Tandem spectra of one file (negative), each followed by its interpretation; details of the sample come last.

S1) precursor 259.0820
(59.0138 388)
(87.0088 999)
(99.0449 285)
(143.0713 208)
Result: Ion formula C11H15O7-; adduct and structure open. tR 5.3 min. Collision energy 30.
Peaks: 143.0713: C7H11O3-; 99.0449: C5H7O2-; 87.0088: C3H3O3-; 59.0138: C2H3O2-

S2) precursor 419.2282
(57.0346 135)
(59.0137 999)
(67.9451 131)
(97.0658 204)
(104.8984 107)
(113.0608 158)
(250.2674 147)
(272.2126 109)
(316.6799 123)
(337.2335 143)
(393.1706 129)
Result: Ion formula C20H35O9-; adduct and structure open. tR 5.3 min. Collision energy 30.
Peaks: 113.0608: C6H9O2-; 97.0658: C6H9O-; 59.0137: C2H3O2-; 57.0346: C3H5O-

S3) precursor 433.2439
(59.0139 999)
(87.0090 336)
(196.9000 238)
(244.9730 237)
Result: Ion formula C21H37O9-; adduct and structure open. Another ion of the same compound would help confirm this. tR 5.3 min. Collision energy 30.
Peaks: 87.0090: C3H3O3-; 59.0139: C2H3O2-

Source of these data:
Source: Caenorhabditis elegans
MS platform: Thermo Orbitrap ID-X Tribrid
Run details: time: day 1 adult; medium: NGM plates with OP50, 51 mM NaCl; method: negative mode lipidomics, C18; material: whole worms (day 1 adults); genotype: osm-8(dr170) mutant; sample source: C.Elegans tissue
Title: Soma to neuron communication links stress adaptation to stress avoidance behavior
